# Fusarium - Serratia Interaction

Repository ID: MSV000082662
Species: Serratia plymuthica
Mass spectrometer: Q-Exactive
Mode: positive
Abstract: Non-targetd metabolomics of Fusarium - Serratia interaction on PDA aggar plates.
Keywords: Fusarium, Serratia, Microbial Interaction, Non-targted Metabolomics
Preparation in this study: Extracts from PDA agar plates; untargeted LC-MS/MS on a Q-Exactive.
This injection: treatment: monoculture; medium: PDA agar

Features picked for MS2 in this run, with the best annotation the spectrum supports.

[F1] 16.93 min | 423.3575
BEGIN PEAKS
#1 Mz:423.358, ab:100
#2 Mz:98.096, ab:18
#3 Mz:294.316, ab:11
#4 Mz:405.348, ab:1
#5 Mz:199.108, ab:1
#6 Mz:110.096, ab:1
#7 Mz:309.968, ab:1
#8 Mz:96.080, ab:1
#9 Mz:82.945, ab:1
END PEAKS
Tentative composition C25H47N2O3+. Confidence 0.74.
Peak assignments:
  m/z 96.080 C6H10N+
  m/z 98.096 C6H12N+
  m/z 110.096 C7H12N+
  m/z 199.108 C9H15N2O3+
  m/z 294.316 C20H40N+
  m/z 405.348 C25H45N2O2+ (loss of H2O)
  m/z 423.358 precursor

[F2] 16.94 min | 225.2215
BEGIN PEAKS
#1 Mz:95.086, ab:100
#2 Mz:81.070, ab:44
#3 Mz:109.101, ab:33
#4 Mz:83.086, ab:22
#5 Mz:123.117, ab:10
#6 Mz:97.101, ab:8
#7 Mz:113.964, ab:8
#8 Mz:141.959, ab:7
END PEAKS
Ion formula C15H29O+; adduct and structure open. Confidence 1.00.
Peak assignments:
  m/z 81.070 C6H9+
  m/z 83.086 C6H11+
  m/z 95.086 C7H11+
  m/z 97.101 C7H13+
  m/z 109.101 C8H13+
  m/z 123.117 C9H15+

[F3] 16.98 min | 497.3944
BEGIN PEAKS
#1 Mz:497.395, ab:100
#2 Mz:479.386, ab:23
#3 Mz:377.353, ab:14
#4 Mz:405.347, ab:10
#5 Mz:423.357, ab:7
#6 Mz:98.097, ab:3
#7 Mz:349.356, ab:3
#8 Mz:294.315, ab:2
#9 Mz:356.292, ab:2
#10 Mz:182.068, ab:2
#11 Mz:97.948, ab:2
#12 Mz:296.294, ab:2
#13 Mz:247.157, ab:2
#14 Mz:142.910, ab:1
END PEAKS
Best formula C28H52N2O5 as [M+H]+; not identified further.
Peak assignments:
  m/z 98.097 C6H12N+
  m/z 294.315 C20H40N+
  m/z 296.294 C19H38NO+
  m/z 377.353 C24H45N2O+
  m/z 405.347 C25H45N2O2+ (loss of C3H8O3)
  m/z 423.357 C25H47N2O3+ (loss of C3H6O2)
  m/z 479.386 C28H51N2O4+ (loss of H2O)
  m/z 497.395 precursor

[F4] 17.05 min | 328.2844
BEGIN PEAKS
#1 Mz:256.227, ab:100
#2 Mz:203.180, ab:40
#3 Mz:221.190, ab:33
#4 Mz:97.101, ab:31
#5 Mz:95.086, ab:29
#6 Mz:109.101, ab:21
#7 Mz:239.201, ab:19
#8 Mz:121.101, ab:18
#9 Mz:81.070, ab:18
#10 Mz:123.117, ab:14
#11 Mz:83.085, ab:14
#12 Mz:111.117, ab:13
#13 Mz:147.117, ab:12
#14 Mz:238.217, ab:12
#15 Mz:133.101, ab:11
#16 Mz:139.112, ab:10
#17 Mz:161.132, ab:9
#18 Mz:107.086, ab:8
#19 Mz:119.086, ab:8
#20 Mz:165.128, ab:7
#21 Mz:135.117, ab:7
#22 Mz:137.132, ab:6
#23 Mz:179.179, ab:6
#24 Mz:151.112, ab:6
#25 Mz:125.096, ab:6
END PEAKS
Ion formula C19H38NO3+; adduct and structure open. Confidence 0.97.
Peak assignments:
  m/z 81.070 C6H9+
  m/z 83.085 C6H11+
  m/z 95.086 C7H11+
  m/z 97.101 C7H13+
  m/z 107.086 C8H11+
  m/z 109.101 C8H13+
  m/z 111.117 C8H15+
  m/z 119.086 C9H11+
  m/z 121.101 C9H13+
  m/z 123.117 C9H15+
  m/z 125.096 C8H13O+
  m/z 133.101 C10H13+
  m/z 135.117 C10H15+
  m/z 137.132 C10H17+
  m/z 139.112 C9H15O+
  m/z 147.117 C11H15+
  m/z 151.112 C10H15O+
  m/z 161.132 C12H17+
  m/z 165.128 C11H17O+
  m/z 179.179 C13H23+
  m/z 238.217 C15H28NO+ (loss of C4H10O2)
  m/z 239.201 C15H27O2+ (loss of C4H11NO)
  m/z 256.227 C15H30NO2+ (loss of C4H8O)

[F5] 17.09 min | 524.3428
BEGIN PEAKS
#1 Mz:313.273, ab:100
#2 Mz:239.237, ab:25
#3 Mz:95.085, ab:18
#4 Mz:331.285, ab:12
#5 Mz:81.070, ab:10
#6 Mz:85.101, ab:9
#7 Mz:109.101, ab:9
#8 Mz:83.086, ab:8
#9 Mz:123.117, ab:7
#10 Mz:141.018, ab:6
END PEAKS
Ion C25H50NO10+, likely [M+NH4]+ of C25H46O10; structure open. Class: Fatty Acyls. Confidence 0.98.
Peak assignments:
  m/z 81.070 C6H9+
  m/z 83.086 C6H11+
  m/z 85.101 C6H13+
  m/z 95.085 C7H11+
  m/z 109.101 C8H13+
  m/z 123.117 C9H15+
  m/z 141.018 C6H5O4+
  m/z 239.237 C16H31O+
  m/z 313.273 C19H37O3+
  m/z 331.285 C19H39O4+
Structure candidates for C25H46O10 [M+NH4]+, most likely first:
  CCCCCCCCCCCCCCCC(=O)OCC(O)COC1OC(C(=O)O)C(O)C(O)C1O (in silico) (0.15)
  CCCCCCCCCCCCCCCC(=O)OCC(CO)OC1OC(C(=O)O)C(O)C(O)C1O (in silico) (0.05)
  none of these (0.80)
